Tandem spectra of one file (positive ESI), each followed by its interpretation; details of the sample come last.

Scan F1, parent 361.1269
[107.0492, 34][C7H7O+] [119.0490, 27][C8H7O+] [121.0643, 44][C8H9O+] [137.0592, 30][C8H9O2+] [147.0432, 55][C9H7O2+] [153.0542, 13][C8H9O3+] [161.0594, 14][C10H9O2+] [163.0749, 33][C10H11O2+ loss of C9H10O5] [167.0699, 100][C9H11O3+ loss of C10H10O4] [175.0384, 58][C10H7O3+ loss of C9H14O4] [179.0693, 98][C10H11O3+ loss of C9H10O4] [181.0855, 34][C10H13O3+ loss of C9H8O4] [191.0694, 28][C11H11O3+ loss of C8H10O4] [195.0805, 12][C14H11O+ loss of C5H10O6] [207.0641, 69][C11H11O4+ loss of C8H10O3] [213.0919, 12][C14H13O2+ loss of C5H8O5] [223.0747, 26][C15H11O2+ loss of C4H10O5] [237.0545, 12] [241.0853, 35][C15H13O3+ loss of C4H8O4] [251.0681, 24] [254.0564, 12][C15H10O4+•] [255.1014, 14][C16H15O3+ loss of C3H6O4] [269.0793, 47][C16H13O4+ loss of C3H8O3] [273.1109, 14][C16H17O4+ loss of C3H4O3] [283.0941, 62] [286.0818, 12][C16H14O5+•] [297.0735, 32] [301.1060, 69][C17H17O5+ loss of C2H4O2] [311.0909, 12][C18H15O5+ loss of CH6O2] [314.0763, 48][C17H14O6+•] [315.0846, 11][C17H15O6+ loss of C2H6O] [328.0916, 51] [329.0998, 85][C18H17O6+ loss of CH4O] [330.1070, 56] [343.1151, 92] [344.1161, 12]
Which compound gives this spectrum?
The ion is C19H21O7+. (p = 1.00). Retention time: 8.1 min.

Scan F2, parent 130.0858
[57.0704, 3] [69.0704, 4] [70.0737, 3] [72.9374, 2] [73.0653, 24][C4H9O+ loss of C2H3NO] [74.0234, 2] [74.0969, 4] [84.0447, 6][C4H6NO+ loss of C2H6O] [84.0811, 100][C5H10N+ loss of CH2O2] [87.0044, 19] [88.0044, 17] [88.0758, 42][C4H10NO+ loss of C2H2O] [88.1122, 10] [89.0599, 30][C4H9O2+ loss of C2H3N] [97.0098, 4] [103.0540, 3] [111.9680, 4] [112.0843, 3] [113.9635, 41] [115.9640, 12] [130.0858, 69][C6H12NO2+ (precursor)]
Identity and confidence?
Ion C6H12NO2+, likely [M+H]+ of C6H11NO2; structure open. (p = 0.97). Retention time: 8.2 min.
Candidates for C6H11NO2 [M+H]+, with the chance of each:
Pipecolic acid, O=C(O)C1CCCCN1 (0.19)
cycloleucine, NC1(C(=O)O)CCCC1 (0.07)
N-Methyl-L-proline, CN1CCCC1C(=O)O (0.04)
2-iminohexanoic acid, CCCCC(=N)C(=O)O (0.04)
not listed (0.66)

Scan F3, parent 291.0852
[95.0856, 3] [187.0747, 18] [207.0641, 12][C11H11O4+ loss of C4H4O2] [231.0643, 41][C13H11O4+ loss of C2H4O2] [231.0857, 2] [232.0679, 2] [233.0434, 64][C12H9O5+ loss of C3H6O] [234.0478, 5] [249.0747, 100][C13H13O5+ loss of C2H2O] [250.0780, 9] [273.0745, 13][C15H13O5+ loss of H2O] [291.0847, 24][C15H15O6+ (precursor)]
What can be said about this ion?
[M+H]+ of Fonsecin (C15H14O6); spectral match. COc1cc(O)cc2cc3c(c(O)c12)C(=O)CC(C)(O)O3. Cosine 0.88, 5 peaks. Retention time: 8.3 min.

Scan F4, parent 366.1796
[120.0440, 3] [132.0438, 4][C8H6NO+] [146.0598, 3][C9H8NO+] [165.0653, 11][C8H9N2O2+] [167.0808, 26][C8H11N2O2+ loss of C13H13NO] [176.1063, 59][C11H14NO+ loss of C10H10N2O2] [177.1101, 5] [179.1535, 4][C11H19N2+ loss of C10H5NO3] [188.1064, 4][C12H14NO+ loss of C9H10N2O2] [207.1485, 10][C12H19N2O+ loss of C9H5NO2] [235.1431, 73][C13H19N2O2+ loss of C8H5NO] [236.1467, 7] [280.1068, 23][C16H14N3O2+ loss of C5H10O] [281.1105, 3] [297.1091, 8] [298.1170, 13][C16H16N3O3+ loss of C5H8] [303.1477, 24][C20H19N2O+ loss of CH5NO2] [304.1511, 4] [310.1896, 26][C19H24N3O+ loss of C2O2] [311.1929, 5] [320.1741, 10][C20H22N3O+ loss of CH2O2] [321.1578, 100][C20H21N2O2+ loss of CH3NO] [322.1610, 14] [338.1840, 23][C20H24N3O2+ loss of CO] [339.1865, 4] [348.1685, 22][C21H22N3O2+ loss of H2O] [349.1714, 4] [366.1793, 37][C21H24N3O3+ (precursor)]
Best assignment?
Putatively Brevianamide A (C21H23N3O3, [M+H]+): CC1(C)C2CC34CCCN3C(=O)C2(CC12Nc1ccccc1C2=O)NC4=O. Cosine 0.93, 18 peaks. Retention time: 8.3 min.

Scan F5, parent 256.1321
[77.0390, 2][C6H5+ phenyl] [91.0544, 26][C7H7+ benzyl/tropylium] [95.0492, 2][C6H7O+ loss of C10H11NO] [105.0335, 100][C7H5O+ benzoyl] [106.0368, 4] [117.0697, 55][C9H9+ loss of C7H9NO2] [118.0731, 3] [122.0599, 4][C7H8NO+ (*NC(=O)c1ccccc1)] [134.0959, 16][C9H12N+ loss of C7H6O2] [163.0744, 4] [238.1218, 12][C16H16NO+ loss of H2O] [239.1064, 2][C16H15O2+ loss of NH3] [256.1319, 4][C16H18NO2+ (precursor)]
Annotation?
[M+H]+, C16H17NO2, O=C(NC(CO)Cc1ccccc1)c1ccccc1, N-Benzoyl-L-phenylalaninol [level 2]. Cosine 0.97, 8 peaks. Retention time: 8.3 min.

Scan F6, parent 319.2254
[60.0449, 63] [81.0702, 13][C6H9+] [93.0701, 8][C7H9+] [95.0856, 29][C7H11+] [105.0701, 9][C8H9+] [107.0854, 11][C8H11+] [109.1010, 24][C8H13+] [121.1006, 14][C9H13+ loss of C11H18O3] [123.1168, 11][C9H15+ loss of C11H16O3] [125.0593, 25][C7H9O2+ loss of C13H22O] [125.0961, 8][C8H13O+ loss of C12H18O2] [133.1000, 12] [147.1162, 20][C11H15+ loss of C9H16O3] [149.1318, 17][C11H17+ loss of C9H14O3] [159.1160, 10][C12H15+ loss of C8H16O3] [167.0331, 32] [173.1323, 9][C13H17+ loss of C7H14O3] [193.1216, 22][C12H17O2+ loss of C8H14O] [195.0283, 17] [199.1473, 16][C15H19+ loss of C5H12O3] [205.1222, 9][C13H17O2+ loss of C7H14O] [229.1941, 19][C17H25+ loss of C3H6O3] [255.2095, 63][C19H27+ loss of CH2O2 + H2O] [256.2139, 9] [259.0586, 17] [273.2198, 100][C19H29O+ loss of CH2O2] [274.2224, 14] [275.1994, 8][C18H27O2+ loss of C2H4O] [282.2779, 25] [283.0595, 14] [283.2044, 8][C20H27O+ loss of 2 H2O] [300.2870, 17] [301.0702, 11] [301.1057, 10] [301.2137, 33] [302.1755, 15]
What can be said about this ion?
The ion is C20H31O3+. Class: Prenol lipids. (p = 1.00). Retention time: 8.3 min.
Candidates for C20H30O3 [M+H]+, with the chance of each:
Isosteviol, CC12CCC3C(CCC4C(C)(C(=O)O)CCCC34C)(CC1=O)C2 (0.25)
Steviol, C=C1CC23CCC4C(C)(C(=O)O)CCCC4(C)C2CCC1(O)C3 (0.05)
not listed (0.70)

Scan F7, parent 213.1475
[67.0547, 56][C5H7+ loss of C7H14O3] [69.0704, 28][C5H9+ loss of C7H12O3] [71.0497, 14][C4H7O+ loss of C8H14O2] [79.0546, 32][C6H7+ loss of C6H14O3] [81.0702, 100][C6H9+ loss of C6H12O3] [83.0858, 23][C6H11+ loss of C6H10O3] [84.9601, 24] [89.0600, 28] [91.0546, 10][C7H7+ loss of C5H14O3] [93.0700, 73][C7H9+ loss of C5H12O3] [95.0491, 15][C6H7O+ loss of C6H14O2] [95.0857, 61][C7H11+ loss of C5H10O3] [97.0651, 12][C6H9O+ loss of C6H12O2] [107.0856, 41][C8H11+ loss of C4H10O3] [109.1009, 25][C8H13+ loss of C4H8O3] [111.0808, 32][C7H11O+ loss of C5H10O2] [121.1011, 35][C9H13+ loss of C3H8O3] [133.0856, 10] [133.1010, 24][C10H13+ loss of C2H8O3] [135.0804, 11][C9H11O+ loss of C3H10O2] [135.1167, 42][C10H15+ loss of C2H6O3] [136.1196, 8] [137.0960, 7][C9H13O+ loss of C3H8O2] [139.0021, 12] [149.0957, 8][C10H13O+ loss of C2H8O2] [149.1318, 46][C11H17+ loss of CH2O2 + H2O] [153.1270, 11][C10H17O+ loss of C2H4O2] [159.1164, 13][C12H15+ loss of 3 H2O] [166.1599, 8] [167.0699, 9] [177.1269, 12][C12H17O+ loss of 2 H2O] [177.1643, 9] [195.1215, 8] [195.1383, 11][C12H19O2+ loss of H2O] [195.1747, 7] [213.1458, 16][C12H21O3+ (precursor)]
What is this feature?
The ion is C12H21O3+. (p = 1.00). Retention time: 8.3 min.

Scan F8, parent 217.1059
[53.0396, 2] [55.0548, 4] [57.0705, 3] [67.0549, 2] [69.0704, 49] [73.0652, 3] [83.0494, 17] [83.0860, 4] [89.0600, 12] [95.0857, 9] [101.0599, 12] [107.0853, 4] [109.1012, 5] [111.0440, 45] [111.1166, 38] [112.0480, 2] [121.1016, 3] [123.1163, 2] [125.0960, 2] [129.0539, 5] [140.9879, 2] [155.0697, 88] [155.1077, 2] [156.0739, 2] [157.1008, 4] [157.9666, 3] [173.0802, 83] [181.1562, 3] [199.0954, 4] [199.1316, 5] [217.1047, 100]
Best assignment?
No annotation. Retention time: 8.3 min.

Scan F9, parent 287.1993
[63.0001, 10] [64.9974, 7] [69.0704, 64][C5H9+] [81.0702, 21][C6H9+] [93.0699, 19][C7H9+ loss of C12H18O2] [95.0495, 10][C6H7O+ loss of C13H20O] [95.0857, 41][C7H11+ loss of C12H16O2] [98.9844, 9] [105.0701, 9][C8H9+ loss of C11H18O2] [107.0493, 25][C7H7O+ loss of C12H20O] [107.0856, 12][C8H11+ loss of C11H16O2] [109.1013, 7][C8H13+ loss of C11H14O2] [111.1167, 53][C8H15+ loss of C11H12O2] [113.0600, 9][C6H9O2+ loss of C13H18] [119.0853, 100][C9H11+ loss of C10H16O2] [123.1169, 6][C9H15+ loss of C10H12O2] [124.9995, 6] [131.0852, 10][C10H11+ loss of C9H16O2] [133.1010, 32][C10H13+ loss of C9H14O2] [135.0803, 31][C9H11O+ loss of C10H16O] [135.1165, 6][C10H15+ loss of C9H12O2] [139.0750, 6][C8H11O2+ loss of C11H16] [145.1005, 39][C11H13+ loss of C8H14O2] [147.1164, 13][C11H15+ loss of C8H12O2] [151.0383, 7] [155.0849, 11][C12H11+ loss of C7H16O2] [159.1174, 7][C12H15+ loss of C7H12O2] [160.9758, 9] [169.1009, 25][C13H13+ loss of C6H14O2] [171.1167, 7][C13H15+ loss of C6H12O2] [173.1327, 7][C13H17+ loss of C6H10O2] [205.1586, 6][C14H21O+ loss of C5H6O] [225.1630, 54][C17H21+ loss of C2H6O2] [227.1782, 60][C17H23+ loss of C2H4O2] [269.1906, 37][C19H25O+ loss of H2O] [287.1995, 68][C19H27O2+ (precursor)]
What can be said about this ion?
The ion is C19H27O2+. (p = 1.00). Retention time: 8.4 min.

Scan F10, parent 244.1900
[55.0548, 4][C4H7+ loss of C9H19NO3] [67.0547, 4] [69.0702, 4] [79.0546, 3] [81.0703, 14][C6H9+ loss of C7H17NO3] [83.0857, 10][C6H11+ loss of C7H15NO3] [93.0700, 4][C7H9+ loss of C6H17NO3] [95.0857, 16][C7H11+ loss of C6H15NO3] [97.0647, 3] [97.1014, 11][C7H13+ loss of C6H13NO3] [99.0445, 2] [107.0857, 10][C8H11+ loss of C5H15NO3] [109.1013, 5][C8H13+ loss of C5H13NO3] [111.0805, 2] [121.1012, 9][C9H13+ loss of C4H13NO3] [124.1120, 3] [125.0961, 8][C8H13O+ loss of C5H13NO2] [133.1006, 3] [135.1167, 4] [141.0907, 9][C8H13O2+ loss of C5H13NO] [149.1325, 3] [163.1116, 4] [163.1475, 34][C12H19+ loss of CH7NO3] [173.1323, 13][C13H17+ loss of H9NO3] [180.1740, 57][C12H22N+ loss of CH2O2 + H2O] [181.1585, 14][C12H21O+ loss of CH5NO2] [181.1778, 3] [190.1590, 3] [191.1424, 4] [198.1852, 12][C12H24NO+ loss of CH2O2] [208.1691, 40][C13H22NO+ loss of 2 H2O] [209.1167, 3] [209.1529, 4][C13H21O2+ loss of H2O + NH3] [226.1794, 100][C13H24NO2+ loss of H2O] [227.1273, 11] [227.1829, 10]
Identity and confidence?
Ion C13H26NO3+, likely [M+H]+ of C13H25NO3; structure open. Class: Fatty Acyls. (p = 0.97). Retention time: 8.4 min.
Candidates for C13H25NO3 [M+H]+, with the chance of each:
13-amino-13-oxotridecanoic acid, NC(=O)CCCCCCCCCCCC(=O)O (in silico) (0.21)
not listed (0.79)

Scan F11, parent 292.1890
[81.0702, 6][C6H9+] [93.0700, 6][C7H9+ loss of C10H17NO3] [95.0857, 17][C7H11+ loss of C10H15NO3] [101.0596, 14][C5H9O2+ loss of C12H17NO] [107.0855, 14][C8H11+ loss of C9H15NO3] [109.1014, 8][C8H13+ loss of C9H13NO3] [119.0852, 6][C9H11+ loss of C8H15NO3] [121.0644, 4][C8H9O+ loss of C9H17NO2] [121.1012, 6][C9H13+ loss of C8H13NO3] [124.0395, 22][C6H6NO2+ loss of C11H20O] [125.0958, 7][C8H13O+ loss of C9H13NO2] [131.0851, 5][C10H11+ loss of C7H15NO3] [133.1015, 6][C10H13+ loss of C7H13NO3] [135.1169, 6][C10H15+ loss of C7H11NO3] [138.0546, 26][C7H8NO2+ loss of C10H18O] [145.1013, 6][C11H13+ loss of C6H13NO3] [147.1163, 13][C11H15+ loss of C6H11NO3] [152.0698, 7][C8H10NO2+ loss of C9H16O] [159.1166, 6][C12H15+ loss of C5H11NO3] [161.1328, 4][C12H17+ loss of C5H9NO3] [164.0704, 8][C9H10NO2+ loss of C8H16O] [173.1326, 6][C13H17+ loss of C4H9NO3] [175.0748, 8][C11H11O2+ loss of C6H15NO] [187.0752, 8] [190.0869, 5][C11H12NO2+ loss of C6H14O] [199.1472, 4][C15H19+ loss of C2H7NO3] [207.0640, 5] [215.1803, 6][C16H23+ loss of CH3NO3] [219.0641, 41] [233.0802, 57] [247.0221, 16] [248.1637, 7][C15H22NO2+ loss of C2H4O] [255.2108, 8] [273.2200, 6] [274.1793, 72][C17H24NO2+ loss of H2O] [292.1895, 100][C17H26NO3+ (precursor)]
What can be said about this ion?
The ion is C17H26NO3+. (p = 0.99). Retention time: 8.4 min.

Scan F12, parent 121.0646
[56.0575, 2] [56.9655, 30] [59.0497, 18] [61.0078, 4] [70.0131, 26] [79.0183, 100][C5H3O+ loss of C3H6] [79.0546, 12][C6H7+ loss of C2H2O] [83.9042, 2] [88.0234, 43] [91.0545, 11][C7H7+ loss of CH2O] [93.0574, 4] [93.0702, 28][C7H9+ loss of CO] [95.0493, 5][C6H7O+ loss of C2H2] [101.0548, 4] [103.0544, 5][C8H7+ loss of H2O] [105.0702, 4] [107.0723, 3] [121.0645, 35][C8H9O+ (precursor)]
What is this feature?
The ion is C8H9O+. Possibly formed in the source. (p = 0.97). Retention time: 8.4 min.

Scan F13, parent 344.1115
[87.0444, 3] [115.0389, 3] [121.0646, 5][C8H9O+] [185.0592, 2] [230.0804, 38][C13H12NO3+ loss of C5H6O3] [231.0643, 100][C13H11O4+ loss of C5H7NO2] [232.0677, 11]
What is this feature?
Ion C18H18NO6+, likely [M+H]+ of C18H17NO6; structure open. Class: Pyrans. (p = 0.93). Retention time: 8.5 min.
Candidates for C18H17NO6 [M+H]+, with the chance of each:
Pestalamide A, CC(CC(=O)NC(=O)c1coc(Cc2ccccc2)cc1=O)C(=O)O (0.52)
CC(CC(=O)O)C(=O)NC(=O)c1coc(Cc2ccccc2)cc1=O (in silico) (0.03)
not listed (0.45)

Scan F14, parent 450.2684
[55.0549, 3] [67.0547, 4][C5H7+] [81.0703, 5][C6H9+] [83.0859, 4] [93.0700, 4][C7H9+] [95.0857, 5][C7H11+] [97.1014, 18][C7H13+] [107.0853, 8][C8H11+] [121.1011, 4] [125.0959, 27][C8H13O+] [135.0804, 3] [135.1166, 3] [143.1062, 3] [153.0907, 6][C9H13O2+] [171.1010, 58][C9H15O3+] [172.1046, 4] [189.1118, 28][C9H17O4+] [227.1270, 100][C12H19O4+] [228.1299, 8] [245.1376, 80][C12H21O5+] [246.1399, 7] [397.2212, 13][C21H33O7+ loss of 2 H2O + NH3] [415.2312, 16][C21H35O8+ loss of H2O + NH3]
Annotation?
Best ion formula, uncertain: C21H40NO9+. Retention time: 8.5 min.

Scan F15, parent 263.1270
[69.0705, 13][C5H9+ loss of C10H10O4] [109.1011, 3] [135.0798, 2] [161.0592, 10][C10H9O2+ loss of C5H10O2] [167.1420, 2] [175.0746, 12][C11H11O2+ loss of C4H8O2] [180.0408, 3] [192.0783, 2] [195.0644, 100][C10H11O4+ loss of C5H8] [196.0680, 3] [221.0797, 10][C12H13O4+ loss of C3H6] [245.0437, 21] [263.1269, 3][C15H19O4+ (precursor)]
What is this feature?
The ion is C15H19O4+. (p = 1.00). Retention time: 8.5 min.

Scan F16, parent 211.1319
[55.0549, 5][C4H7+ loss of C8H12O3] [59.0497, 20][C3H7O+ loss of C9H12O2] [67.0546, 10][C5H7+ loss of C7H12O3] [71.0496, 8][C4H7O+ loss of C8H12O2] [79.0545, 5][C6H7+ loss of C6H12O3] [81.0704, 18][C6H9+ loss of C6H10O3] [85.0651, 24][C5H9O+ loss of C7H10O2] [87.0441, 7][C4H7O2+ loss of C8H12O] [89.0602, 22] [91.0543, 8][C7H7+ loss of C5H12O3] [93.0703, 6][C7H9+ loss of C5H10O3] [95.0490, 8][C6H7O+ loss of C6H12O2] [95.0858, 20][C7H11+ loss of C5H8O3] [99.0443, 21][C5H7O2+ loss of C7H12O] [105.0334, 73][C7H5O+ loss of C5H14O2] [105.0703, 9][C8H9+ loss of C4H10O3] [107.0857, 10][C8H11+ loss of C4H8O3] [109.0653, 6][C7H9O+ loss of C5H10O2] [109.1012, 19][C8H13+ loss of C4H6O3] [119.0857, 11][C9H11+ loss of C3H8O3] [128.9511, 9] [133.0856, 9] [133.1010, 31][C10H13+ loss of C2H6O3] [135.0800, 5][C9H11O+ loss of C3H8O2] [135.1168, 23][C10H15+ loss of C2H4O3] [141.8635, 5] [147.1157, 12][C11H15+ loss of CH2O2 + H2O] [149.0592, 100][C9H9O2+ loss of C3H10O] [151.1486, 6] [165.1270, 6][C11H17O+ loss of CH2O2] [175.1114, 6][C12H15O+ loss of 2 H2O] [175.1475, 19] [193.0487, 6] [193.1225, 12][C12H17O2+ loss of H2O] [193.1577, 6] [195.1226, 9]
Identity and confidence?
The ion is C12H19O3+. (p = 1.00). Retention time: 8.6 min.

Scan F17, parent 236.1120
[57.0342, 9][C3H5O+ loss of C6H13NO5] [61.0562, 7] [74.0968, 8] [75.0444, 43][C3H7O2+ loss of C6H11NO4] [83.0495, 13][C5H7O+ loss of C4H11NO5] [89.0233, 11][C3H5O3+ loss of C6H13NO3] [89.0601, 11][C4H9O2+ loss of C5H9NO4] [91.0545, 8][C7H7+ loss of C2H11NO6] [95.0859, 14][C7H11+ loss of C2H7NO6] [101.0599, 33][C5H9O2+ loss of C4H9NO4] [103.0755, 43][C5H11O2+ loss of C4H7NO4] [105.0703, 12][C8H9+ loss of CH9NO6] [107.0857, 9][C8H11+ loss of CH7NO6] [109.1015, 8][C8H13+ loss of CH5NO6] [113.9363, 7] [117.0547, 46][C5H9O3+ loss of C4H9NO3] [119.0852, 11] [120.9618, 7] [121.1010, 10] [133.1016, 12] [137.0025, 8] [159.0649, 100][C7H11O4+ loss of C2H7NO2] [159.1161, 9] [161.1317, 9] [177.1275, 10] [208.1694, 16] [218.1098, 15] [219.1735, 15] [220.1385, 8]
Which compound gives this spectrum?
Ion C9H18NO6+, likely [M+NH4]+ of C9H14O6; structure open. (p = 0.93). Retention time: 8.6 min.

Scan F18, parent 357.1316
[87.0446, 6][C4H7O2+] [90.0254, 6] [118.0776, 14][C9H10+•] [137.0131, 7] [137.0593, 8][C8H9O2+] [151.0387, 36][C8H7O3+] [151.1115, 8][C10H15O+] [159.8306, 7] [161.0955, 61][C11H13O+ loss of C9H8O5] [176.1188, 10][C12H16O+•] [177.0908, 13][C11H13O2+ loss of C9H8O4] [221.2347, 7] [249.1827, 52] [250.1885, 12] [279.1011, 11][C18H15O3+ loss of C2H6O3] [283.0968, 46][C17H15O4+ loss of C3H6O2] [283.1317, 32][C18H19O3+ loss of C2H2O3] [290.0956, 8] [302.0782, 8] [306.0885, 16][C19H14O4+•] [307.0958, 12][C19H15O4+ loss of CH6O2] [311.0911, 100][C18H15O5+ loss of C2H6O] [311.1247, 14] [312.0956, 8] [321.1118, 43][C20H17O4+ loss of 2 H2O] [324.0994, 9] [339.1224, 64][C20H19O5+ loss of H2O] [349.0541, 9]
Identity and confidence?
The ion is C20H21O6+. (p = 1.00). Retention time: 8.6 min.

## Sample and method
The study covers: Bacteria, Fungi
Mass spectrometer: Q Exactive Plus
Setting: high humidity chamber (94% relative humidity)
Material: building material coupon swab
Study: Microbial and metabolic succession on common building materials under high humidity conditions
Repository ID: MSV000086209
